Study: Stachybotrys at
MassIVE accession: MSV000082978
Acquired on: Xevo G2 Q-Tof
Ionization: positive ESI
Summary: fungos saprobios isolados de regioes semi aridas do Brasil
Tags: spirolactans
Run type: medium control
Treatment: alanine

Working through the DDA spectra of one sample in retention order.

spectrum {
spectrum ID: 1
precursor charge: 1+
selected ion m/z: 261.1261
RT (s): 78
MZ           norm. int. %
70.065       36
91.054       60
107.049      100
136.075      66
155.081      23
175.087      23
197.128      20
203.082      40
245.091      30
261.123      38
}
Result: Ion formula C14H17N2O3+; adduct and structure open. Possibly formed in the source. (p = 1.00).
Peaks:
  70.065 C4H8N+
  91.054 C7H7+
  107.049 C7H7O+
  136.075 C8H10NO+
  155.081 C7H11N2O2+
  175.087 C10H11N2O+ (C4H6O2 lost)
  203.082 C11H11N2O2+ (C3H6O lost)
  245.091 C13H13N2O3+ (CH4 lost)
  261.123 precursor

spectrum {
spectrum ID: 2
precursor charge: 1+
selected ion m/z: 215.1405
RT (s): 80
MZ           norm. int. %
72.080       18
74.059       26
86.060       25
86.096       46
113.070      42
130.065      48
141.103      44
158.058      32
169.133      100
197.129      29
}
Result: Likely formula C10H18N2O3 ([M+H]+, ion C10H19N2O3+). (p = 0.82).
Candidates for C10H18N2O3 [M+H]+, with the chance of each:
  3-butan-2-yl-6-(1-hydroxyethyl)piperazine-2,5-dione, CCC(C)C1NC(=O)C(C(C)O)NC1=O (in silico), p=13%
  CC(C)CC1NC(=O)C(C(C)O)NC1=O, p=12%
  not listed, p=75%
Peaks:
  72.080 C4H10N+
  74.059 C3H8NO+
  86.060 C4H8NO+
  86.096 C5H12N+
  113.070 C5H9N2O+
  130.065 C9H8N+ (CH11NO3 lost)
  141.103 C7H13N2O+ (C3H6O2 lost)
  169.133 C9H17N2O+ (CH2O2 lost)

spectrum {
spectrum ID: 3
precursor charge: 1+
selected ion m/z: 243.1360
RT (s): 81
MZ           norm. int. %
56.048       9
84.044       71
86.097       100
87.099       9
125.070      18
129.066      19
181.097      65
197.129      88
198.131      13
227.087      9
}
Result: Likely formula C11H18N2O4 ([M+H]+, ion C11H19N2O4+). (p = 0.91).
Peaks:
  56.048 C3H6N+
  84.044 C4H6NO+
  86.097 C5H12N+
  125.070 C6H9N2O+
  129.066 C5H9N2O2+
  181.097 C9H13N2O2+ (C2H6O2 lost)
  197.129 C10H17N2O2+ (CH2O2 lost)

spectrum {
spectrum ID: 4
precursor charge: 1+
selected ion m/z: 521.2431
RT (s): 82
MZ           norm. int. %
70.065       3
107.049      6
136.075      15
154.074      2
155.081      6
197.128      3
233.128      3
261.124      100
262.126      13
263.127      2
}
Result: Ion formula C28H33N4O6+; adduct and structure open. (p = 1.00).
Peaks:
  107.049 C7H7O+
  136.075 C8H10NO+
  155.081 C7H11N2O2+
  261.124 C14H17N2O3+

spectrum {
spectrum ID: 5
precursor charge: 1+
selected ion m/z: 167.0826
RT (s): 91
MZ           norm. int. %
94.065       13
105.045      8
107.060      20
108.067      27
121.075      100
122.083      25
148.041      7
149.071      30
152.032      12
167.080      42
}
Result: Likely formula C8H10N2O2 ([M+H]+, ion C8H11N2O2+). (p = 0.99).
Peaks:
  94.065 C6H8N+ (C2H3NO2 lost)
  105.045 C6H5N2+ (C2H6O2 lost)
  107.060 C6H7N2+ (C2H4O2 lost)
  108.067 C6H8N2+•
  121.075 C7H9N2+ (CH2O2 lost)
  122.083 C7H10N2+•
  149.071 C8H9N2O+ (H2O lost)
  167.080 precursor

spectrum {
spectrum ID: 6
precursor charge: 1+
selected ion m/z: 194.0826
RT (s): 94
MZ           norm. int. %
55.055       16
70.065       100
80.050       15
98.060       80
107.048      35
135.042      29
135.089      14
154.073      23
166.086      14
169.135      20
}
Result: Likely formula C10H11NO3 ([M+H]+, ion C10H12NO3+). (p = 0.96).
Candidates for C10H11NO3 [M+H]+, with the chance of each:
  1-[2-(furan-2-yl)-2-oxoethyl]pyrrolidin-2-one, O=C(CN1CCCC1=O)c1ccco1, p=38%
  not listed, p=62%
Peaks:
  55.055 C4H7+
  70.065 C4H8N+
  80.050 C5H6N+
  98.060 C5H8NO+ (C5H4O2 lost)
  107.048 C7H7O+ (C3H5NO2 lost)
  166.086 C9H12NO2+ (CO lost)

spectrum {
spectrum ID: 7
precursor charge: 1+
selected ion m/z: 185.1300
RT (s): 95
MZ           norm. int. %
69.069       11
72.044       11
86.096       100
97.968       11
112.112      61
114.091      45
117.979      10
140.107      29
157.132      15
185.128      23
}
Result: Likely formula C9H16N2O2 ([M+H]+, ion C9H17N2O2+). (p = 0.94).
Candidates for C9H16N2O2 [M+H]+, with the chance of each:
  3-[(2S)-Butan-2-yl]-6-methylpiperazine-2,5-dione, CCC(C)C1NC(=O)C(C)NC1=O, p=32%
  3-methyl-6-(2-methylpropyl)piperazine-2,5-dione, CC(C)CC1NC(=O)C(C)NC1=O, p=7%
  not listed, p=61%
Peaks:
  69.069 C5H9+
  72.044 C3H6NO+
  86.096 C5H12N+ (C4H5NO2 lost)
  112.112 C7H14N+ (C2H3NO2 lost)
  114.091 C6H12NO+ (C3H5NO lost)
  140.107 C8H14NO+ (CH3NO lost)
  157.132 C8H17N2O+ (CO lost)
  185.128 precursor

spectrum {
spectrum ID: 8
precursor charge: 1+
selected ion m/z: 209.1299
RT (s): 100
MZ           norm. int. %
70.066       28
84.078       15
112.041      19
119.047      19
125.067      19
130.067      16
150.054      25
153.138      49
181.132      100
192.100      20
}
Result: Ion formula C11H17N2O2+; adduct and structure open. (p = 0.92).
Peaks:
  70.066 C4H8N+
  150.054 C8H8NO2+ (C3H9N lost)
  153.138 C9H17N2+ (C2O2 lost)
  181.132 C10H17N2O+ (CO lost)
  192.100 C11H14NO2+ (NH3 lost)

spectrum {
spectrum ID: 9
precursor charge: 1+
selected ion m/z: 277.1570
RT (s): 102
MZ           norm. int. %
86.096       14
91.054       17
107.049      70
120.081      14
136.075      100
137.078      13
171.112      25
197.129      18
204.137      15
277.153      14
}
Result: Tentative: Cyclo(Tyr-Leu) (C15H20N2O3, [M+H]+), C(C)(C)CC1NC(=O)C(Cc2ccc(O)cc2)NC1=O, or a close isomer.
Peaks:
  86.096 C5H12N+
  91.054 C7H7+
  107.049 C7H7O+
  136.075 C8H10NO+
  171.112 C8H15N2O2+
  204.137 C13H18NO+ (C2H3NO2 lost)
  277.153 precursor

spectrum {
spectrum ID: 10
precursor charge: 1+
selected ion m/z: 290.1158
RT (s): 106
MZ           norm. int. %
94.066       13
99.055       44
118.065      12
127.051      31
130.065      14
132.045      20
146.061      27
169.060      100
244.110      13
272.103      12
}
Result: Ion C14H16N3O4+; neutral C14H15N3O4, RDBE 9; structure open.
Peaks:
  99.055 C4H7N2O+
  118.065 C8H8N+
  127.051 C5H7N2O2+
  130.065 C9H8N+
  132.045 C8H6NO+
  146.061 C9H8NO+
  169.060 C7H9N2O3+
  272.103 C14H14N3O3+ (H2O lost)

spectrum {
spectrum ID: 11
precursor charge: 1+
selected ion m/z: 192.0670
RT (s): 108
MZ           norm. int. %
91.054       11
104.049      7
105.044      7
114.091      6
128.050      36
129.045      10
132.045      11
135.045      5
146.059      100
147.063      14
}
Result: C10H9NO3, [M+H]+: (2-oxo-2,3-dihydro-1H-indol-3-yl)acetic acid or an isomer (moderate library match). O=C(O)CC1C(=O)Nc2ccccc21 The spectrum does not separate it from 2-oxo-1,2,3,4-tetrahydroquinoline-4-carboxylic acid (O=C1CC(C(=O)O)c2ccccc2N1).
Peaks:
  91.054 C7H7+
  104.049 C7H6N+ (C3H4O3 lost)
  128.050 C9H6N+ (CH2O2 + H2O lost)
  132.045 C8H6NO+ (C2H4O2 lost)
  146.059 C9H8NO+ (CH2O2 lost)

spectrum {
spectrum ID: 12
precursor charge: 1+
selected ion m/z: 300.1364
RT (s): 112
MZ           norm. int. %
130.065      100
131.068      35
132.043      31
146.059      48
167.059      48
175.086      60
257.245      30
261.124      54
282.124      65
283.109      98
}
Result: Likely formula C16H17N3O3 ([M+H]+, ion C16H18N3O3+). (p = 0.92).
Candidates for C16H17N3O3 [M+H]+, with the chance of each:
  O=C1C2CC3(O)c4ccccc4NC3N2C(=O)C2CCCN12, p=39%
  not listed, p=61%
Peaks:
  130.065 C9H8N+
  132.043 C8H6NO+
  146.059 C9H8NO+
  175.086 C10H11N2O+
  261.124 C14H17N2O3+ (C2HN lost)
  282.124 C16H16N3O2+ (H2O lost)

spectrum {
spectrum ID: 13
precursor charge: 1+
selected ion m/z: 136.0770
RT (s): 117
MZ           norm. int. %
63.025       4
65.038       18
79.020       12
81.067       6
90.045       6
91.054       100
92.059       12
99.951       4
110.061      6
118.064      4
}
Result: Ion formula C8H10NO+; adduct and structure open. Possibly formed in the source. (p = 1.00).
Peaks:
  65.038 C5H5+ (C3H5NO lost)
  91.054 C7H7+ (CH3NO lost)

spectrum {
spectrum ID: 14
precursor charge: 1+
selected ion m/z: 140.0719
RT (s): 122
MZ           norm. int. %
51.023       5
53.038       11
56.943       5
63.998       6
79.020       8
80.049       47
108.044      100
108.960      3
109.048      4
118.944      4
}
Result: Likely formula C7H9NO2 ([M+H]+, ion C7H10NO2+). (p = 0.96).
Candidates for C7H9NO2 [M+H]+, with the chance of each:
  5-(methoxymethyl)-1h-pyrrole-2-carbaldehyde, COCc1ccc(C=O)[nH]1, p=17%
  methyl 1,4-dihydropyridine-3-carboxylate, COC(=O)C1=CNC=CC1, p=4%
  not listed, p=79%
Peaks:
  51.023 C4H3+ (C3H7NO2 lost)
  53.038 C4H5+ (C3H5NO2 lost)
  80.049 C5H6N+ (C2H4O2 lost)
  108.044 C6H6NO+ (CH4O lost)

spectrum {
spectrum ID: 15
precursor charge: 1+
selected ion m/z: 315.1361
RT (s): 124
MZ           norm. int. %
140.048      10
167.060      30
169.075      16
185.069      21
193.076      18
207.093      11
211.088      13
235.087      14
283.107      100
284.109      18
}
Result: Likely formula C17H18N2O4 ([M+H]+, ion C17H19N2O4+). Class: Harmala alkaloids. (p = 0.93).
Candidates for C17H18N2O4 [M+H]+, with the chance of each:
  COC(CC(=O)c1nccc2c1[nH]c1ccccc12)C(O)CO (in silico), p=13%
  not listed, p=87%
Peaks:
  140.048 C10H6N+
  167.060 C11H7N2+
  169.075 C11H9N2+
  185.069 C11H9N2O+
  193.076 C13H9N2+
  235.087 C15H11N2O+ (C2H8O3 lost)
  283.107 C16H15N2O3+ (CH4O lost)

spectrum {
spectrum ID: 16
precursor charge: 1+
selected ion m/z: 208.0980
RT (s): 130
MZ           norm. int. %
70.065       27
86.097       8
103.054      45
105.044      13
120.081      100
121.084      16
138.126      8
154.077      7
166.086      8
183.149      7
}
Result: Likely formula C11H13NO3 ([M+H]+, ion C11H14NO3+). Class: Carboxylic acids and derivatives. (p = 0.92).
Candidates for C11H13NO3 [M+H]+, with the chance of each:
  N-acetylphenylalanine, CC(=O)NC(Cc1ccccc1)C(=O)O, p=25%
  not listed, p=75%
Peaks:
  70.065 C4H8N+
  103.054 C8H7+
  120.081 C8H10N+ (C3H4O3 lost)
  166.086 C9H12NO2+ (C2H2O lost)

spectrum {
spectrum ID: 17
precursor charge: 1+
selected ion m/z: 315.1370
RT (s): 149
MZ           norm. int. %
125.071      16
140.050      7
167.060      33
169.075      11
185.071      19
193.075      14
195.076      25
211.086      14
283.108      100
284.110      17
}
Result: Likely formula C17H18N2O4 ([M+H]+, ion C17H19N2O4+). Class: Harmala alkaloids. (p = 0.94).
Candidates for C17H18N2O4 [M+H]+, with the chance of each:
  COC(CC(=O)c1nccc2c1[nH]c1ccccc12)C(O)CO (in silico), p=13%
  not listed, p=87%
Peaks:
  125.071 C6H9N2O+
  140.050 C10H6N+
  167.060 C11H7N2+
  169.075 C11H9N2+
  185.071 C11H9N2O+
  193.075 C13H9N2+
  195.076 C9H11N2O3+
  211.086 C13H11N2O+
  283.108 C16H15N2O3+ (CH4O lost)

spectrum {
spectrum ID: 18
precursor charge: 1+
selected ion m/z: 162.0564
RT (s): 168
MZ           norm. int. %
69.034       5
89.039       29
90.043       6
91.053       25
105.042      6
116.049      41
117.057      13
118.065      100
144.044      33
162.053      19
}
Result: Formula C9H7NO2, ion [M+H]+. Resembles Indole-3-carboxylic acid (O=C(O)c1c[nH]c2ccccc12) but not peak for peak; possibly an isomer.
Peaks:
  89.039 C7H5+ (C2H3NO2 lost)
  91.053 C7H7+ (C2HNO2 lost)
  116.049 C8H6N+ (CH2O2 lost)
  117.057 C8H7N+•
  118.065 C8H8N+ (CO2 lost)
  144.044 C9H6NO+ (H2O lost)
  162.053 precursor

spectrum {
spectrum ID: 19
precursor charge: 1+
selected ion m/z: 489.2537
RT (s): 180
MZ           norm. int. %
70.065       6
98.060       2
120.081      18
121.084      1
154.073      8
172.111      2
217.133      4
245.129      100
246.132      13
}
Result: Ion formula C28H33N4O4+; adduct and structure open. (p = 1.00).
Peaks:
  70.065 C4H8N+
  120.081 C8H10N+
  217.133 C13H17N2O+
  245.129 C14H17N2O2+

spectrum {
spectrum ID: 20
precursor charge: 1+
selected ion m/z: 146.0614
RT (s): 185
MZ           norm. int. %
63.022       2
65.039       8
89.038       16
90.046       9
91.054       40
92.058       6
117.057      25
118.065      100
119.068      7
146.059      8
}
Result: Ion formula C9H8NO+; adduct and structure open. (p = 1.00).
Peaks:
  65.039 C5H5+ (C4H3NO lost)
  89.038 C7H5+ (C2H3NO lost)
  91.054 C7H7+ (C2HNO lost)
  117.057 C8H7N+•
  118.065 C8H8N+ (CO lost)
  146.059 precursor

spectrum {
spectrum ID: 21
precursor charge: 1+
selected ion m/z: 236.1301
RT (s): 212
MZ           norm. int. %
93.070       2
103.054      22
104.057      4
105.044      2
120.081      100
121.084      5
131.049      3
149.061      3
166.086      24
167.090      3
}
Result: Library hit: Phe-C4:0; C13H17NO3; [M+H]+; CCCC(=O)NC(Cc1ccccc1)C(=O)O.
Peaks:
  93.070 C7H9+ from *Cc1ccccc1
  103.054 C8H7+
  120.081 C8H10N+ phenylalanine immonium
  131.049 C9H7O+
  166.086 C9H12NO2+ from *NC(Cc1ccccc1)C(=O)O

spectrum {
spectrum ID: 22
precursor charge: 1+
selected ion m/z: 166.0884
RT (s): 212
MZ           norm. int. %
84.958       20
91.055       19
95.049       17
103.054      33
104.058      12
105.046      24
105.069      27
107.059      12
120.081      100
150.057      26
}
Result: Likely formula C9H11NO2 ([M+H]+, ion C9H12NO2+). (p = 0.91).
Candidates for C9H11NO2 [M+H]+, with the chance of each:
  Phenylalanine, NC(Cc1ccccc1)C(=O)O, p=20%
  not listed, p=80%
Peaks:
  91.055 C7H7+ (C2H5NO2 lost)
  95.049 C6H7O+ (C3H5NO lost)
  103.054 C8H7+ (CH5NO2 lost)
  105.069 C8H9+ (CH3NO2 lost)
  120.081 C8H10N+ (CH2O2 lost)

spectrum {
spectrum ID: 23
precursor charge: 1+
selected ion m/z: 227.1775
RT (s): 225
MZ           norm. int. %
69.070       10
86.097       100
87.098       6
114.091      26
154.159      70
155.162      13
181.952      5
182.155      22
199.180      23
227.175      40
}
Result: Ion formula C12H23N2O2+; adduct and structure open. (p = 1.00).
Peaks:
  69.070 C5H9+
  86.097 C5H12N+
  114.091 C6H12NO+
  154.159 C10H20N+ (C2H3NO2 lost)
  182.155 C11H20NO+ (CH3NO lost)
  199.180 C11H23N2O+ (CO lost)
  227.175 precursor

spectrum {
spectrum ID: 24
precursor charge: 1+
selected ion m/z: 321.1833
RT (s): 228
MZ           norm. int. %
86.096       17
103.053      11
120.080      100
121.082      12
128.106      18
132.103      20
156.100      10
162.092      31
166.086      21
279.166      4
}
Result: Likely formula C17H24N2O4 ([M+H]+, ion C17H25N2O4+). Class: Carboxylic acids and derivatives. (p = 0.93).
Candidates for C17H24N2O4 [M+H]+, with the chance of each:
  CC(=O)NC(Cc1ccccc1)C(=O)NC(CC(C)C)C(=O)O, p=45%
  CC(=O)NC(CC(C)C)C(=O)NC(Cc1ccccc1)C(=O)O, p=9%
  not listed, p=46%
Peaks:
  86.096 C5H12N+
  103.053 C8H7+
  120.080 C8H10N+
  128.106 C7H14NO+
  162.092 C10H12NO+
  166.086 C9H12NO2+

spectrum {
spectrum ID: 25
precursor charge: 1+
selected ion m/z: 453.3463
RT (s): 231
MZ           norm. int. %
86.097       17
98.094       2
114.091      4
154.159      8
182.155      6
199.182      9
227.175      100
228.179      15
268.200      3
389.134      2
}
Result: Ion formula C24H45N4O4+; adduct and structure open. (p = 1.00).
Peaks:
  86.097 C5H12N+
  114.091 C6H12NO+
  154.159 C10H20N+
  227.175 C12H23N2O2+

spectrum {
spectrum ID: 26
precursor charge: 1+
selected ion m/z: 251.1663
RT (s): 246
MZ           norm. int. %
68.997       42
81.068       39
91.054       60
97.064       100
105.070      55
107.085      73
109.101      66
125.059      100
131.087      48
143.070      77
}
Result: Ion formula C15H23O3+; adduct and structure open. (p = 1.00).
Peaks:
  68.997 C3HO2+
  91.054 C7H7+
  97.064 C6H9O+
  105.070 C8H9+
  107.085 C8H11+
  109.101 C8H13+
  125.059 C7H9O2+
  143.070 C7H11O3+

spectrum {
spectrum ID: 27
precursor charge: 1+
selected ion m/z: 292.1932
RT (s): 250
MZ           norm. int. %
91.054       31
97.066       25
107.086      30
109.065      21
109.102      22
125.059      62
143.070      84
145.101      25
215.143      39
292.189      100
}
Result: Ion formula C17H26NO3+; adduct and structure open. (p = 0.99).
Peaks:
  91.054 C7H7+
  107.086 C8H11+
  109.065 C7H9O+
  109.102 C8H13+
  125.059 C7H9O2+
  143.070 C7H11O3+
  145.101 C11H13+
  215.143 C15H19O+ (C2H7NO2 lost)
  292.189 precursor

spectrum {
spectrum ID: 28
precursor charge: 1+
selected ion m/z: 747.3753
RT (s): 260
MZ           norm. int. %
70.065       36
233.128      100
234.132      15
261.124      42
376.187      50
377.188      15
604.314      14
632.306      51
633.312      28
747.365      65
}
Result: Likely formula C39H50N6O9 ([M+H]+, ion C39H51N6O9+). (p = 0.95).
Candidates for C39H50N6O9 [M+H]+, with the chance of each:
  CC(C)CC(NC(=O)C(Cc1ccccc1)NC(=O)C1CCC(=O)N1)C(=O)N1CCCC1C(=O)NC(Cc1ccc(O)cc1)C(=O)N1CCCC1C(=O)O (in silico), p=16%
  not listed, p=84%
Peaks:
  70.065 C4H8N+
  233.128 C13H17N2O2+
  261.124 C14H17N2O3+
  376.187 C19H26N3O5+
  632.306 C34H42N5O7+
  633.312 C36H45N2O8+
  747.365 precursor

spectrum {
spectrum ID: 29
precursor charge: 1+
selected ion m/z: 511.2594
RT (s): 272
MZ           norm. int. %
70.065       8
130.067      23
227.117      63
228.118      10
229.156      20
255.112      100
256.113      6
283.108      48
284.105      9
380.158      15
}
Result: Likely formula C27H34N4O6 ([M+H]+, ion C27H35N4O6+). (p = 0.93).
Peaks:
  70.065 C4H8N+
  227.117 C14H15N2O+
  255.112 C15H15N2O2+
  256.113 C19H14N+
  283.108 C16H15N2O3+
  380.158 C21H22N3O4+

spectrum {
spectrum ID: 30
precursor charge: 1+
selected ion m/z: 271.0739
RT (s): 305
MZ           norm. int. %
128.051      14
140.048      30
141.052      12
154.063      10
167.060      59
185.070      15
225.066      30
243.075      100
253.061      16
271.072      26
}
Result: Likely formula C14H10N2O4 ([M+H]+, ion C14H11N2O4+). Class: Harmala alkaloids. (p = 0.96).
Peaks:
  140.048 C10H6N+
  167.060 C11H7N2+
  185.070 C11H9N2O+ (C3H2O3 lost)
  225.066 C13H9N2O2+ (CH2O2 lost)
  243.075 C13H11N2O3+ (CO lost)
  253.061 C14H9N2O3+ (H2O lost)
  271.072 precursor

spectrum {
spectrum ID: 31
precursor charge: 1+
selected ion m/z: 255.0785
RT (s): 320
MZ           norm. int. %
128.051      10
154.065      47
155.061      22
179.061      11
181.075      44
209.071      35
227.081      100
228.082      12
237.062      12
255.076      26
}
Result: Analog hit: 11-Hydroxycanthin-6-one | O=c1cccc2c1c1cc[nH]c3ccc(=O)n2c31 | [M+H]+ | delta +18.0106 | +H2O. That gives C14H11N2O3+. The formula is firmer than the structure.
Peaks:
  154.065 C11H8N+
  155.061 C10H7N2+
  179.061 C12H7N2+ (C2H4O3 lost)
  181.075 C12H9N2+ (C2H2O3 lost)
  209.071 C13H9N2O+ (CH2O2 lost)
  227.081 C13H11N2O2+ (CO lost)
  255.076 precursor

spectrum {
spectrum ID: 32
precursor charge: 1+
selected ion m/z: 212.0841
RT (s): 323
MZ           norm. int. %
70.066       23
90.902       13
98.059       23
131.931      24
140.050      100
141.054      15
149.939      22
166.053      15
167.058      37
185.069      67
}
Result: Likely formula C12H9N3O ([M+H]+, ion C12H10N3O+). (p = 0.91).
Peaks:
  140.050 C10H6N+ (C2H4N2O lost)
  166.053 C11H6N2+•
  185.069 C11H9N2O+ (HCN lost)

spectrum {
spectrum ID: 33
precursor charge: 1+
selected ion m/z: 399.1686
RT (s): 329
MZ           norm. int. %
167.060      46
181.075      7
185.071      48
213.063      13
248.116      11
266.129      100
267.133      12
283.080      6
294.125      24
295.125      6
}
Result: Likely formula C20H22N4O5 ([M+H]+, ion C20H23N4O5+). (p = 0.90).
Candidates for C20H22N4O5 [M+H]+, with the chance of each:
  CC(C)C(NC(=O)c1cc2c(cn1)[nH]c1ccccc12)C(=O)NC(CO)C(=O)O (in silico), p=22%
  not listed, p=78%
Peaks:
  167.060 C11H7N2+
  181.075 C12H9N2+
  185.071 C11H9N2O+
  213.063 C9H11NO5+•
  248.116 C13H16N2O3+•
  266.129 C16H16N3O+
  283.080 C14H11N4O3+

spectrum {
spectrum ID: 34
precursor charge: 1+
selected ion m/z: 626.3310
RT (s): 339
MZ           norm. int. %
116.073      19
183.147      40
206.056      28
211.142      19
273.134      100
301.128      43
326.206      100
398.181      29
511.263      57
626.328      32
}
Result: Likely formula C31H43N7O7 ([M+H]+, ion C31H44N7O7+). (p = 0.94).
Peaks:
  211.142 C9H17N5O+•
  273.134 C14H17N4O2+
  398.181 C20H24N5O4+
  511.263 C26H35N6O5+
  626.328 precursor

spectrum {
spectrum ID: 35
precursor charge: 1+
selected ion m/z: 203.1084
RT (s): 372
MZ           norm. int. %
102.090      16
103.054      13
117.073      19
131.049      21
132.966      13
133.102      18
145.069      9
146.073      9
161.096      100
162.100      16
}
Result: Ion formula C13H15O2+; adduct and structure open. (p = 0.98).
Candidates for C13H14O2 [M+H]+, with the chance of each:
  octadecanoyl-[ACP], C=C(C)C1Cc2cc(C(C)=O)ccc2O1, p=11%
  not listed, p=89%
Peaks:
  103.054 C8H7+
  131.049 C9H7O+ (C4H8O lost)
  161.096 C11H13O+ (C2H2O lost)

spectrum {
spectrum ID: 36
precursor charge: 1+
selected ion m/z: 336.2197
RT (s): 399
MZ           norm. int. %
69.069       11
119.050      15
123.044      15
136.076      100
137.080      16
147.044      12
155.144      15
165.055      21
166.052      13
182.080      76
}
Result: Likely formula C19H29NO4 ([M+H]+, ion C19H30NO4+). (p = 0.99).
Candidates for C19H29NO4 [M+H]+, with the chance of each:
  C10:0 N-Acyl Tyrosine, CCCCCCCCCC(=O)NC(Cc1ccc(O)cc1)C(=O)O, p=30%
  2-amino-3-(4-decanoyloxyphenyl)propanoic acid, CCCCCCCCCC(=O)Oc1ccc(CC(N)C(=O)O)cc1, p=4%
  not listed, p=66%
Peaks:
  69.069 C5H9+
  119.050 C8H7O+
  123.044 C7H7O2+
  136.076 C8H10NO+
  147.044 C9H7O2+
  165.055 C9H9O3+
  182.080 C9H12NO3+

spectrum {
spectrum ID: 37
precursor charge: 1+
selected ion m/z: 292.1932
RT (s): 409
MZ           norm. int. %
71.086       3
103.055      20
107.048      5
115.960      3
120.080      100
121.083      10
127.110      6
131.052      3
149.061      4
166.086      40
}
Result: C17H25NO3, [M+H]+: Phe-C8:0 or an isomer (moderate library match). CCCCCCCC(=O)NC(Cc1ccccc1)C(=O)O.
Peaks:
  103.055 C8H7+
  107.048 C7H7O+
  120.080 C8H10N+
  166.086 C9H12NO2+

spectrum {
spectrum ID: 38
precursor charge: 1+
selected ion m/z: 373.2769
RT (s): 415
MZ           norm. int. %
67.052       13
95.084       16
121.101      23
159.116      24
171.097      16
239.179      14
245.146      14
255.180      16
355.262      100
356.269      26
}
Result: Ion formula C24H37O3+; adduct and structure open. (p = 0.97).
Peaks:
  95.084 C7H11+
  121.101 C9H13+
  159.116 C12H15+
  239.179 C18H23+
  355.262 C24H35O2+ (H2O lost)
  356.269 C24H36O2+•
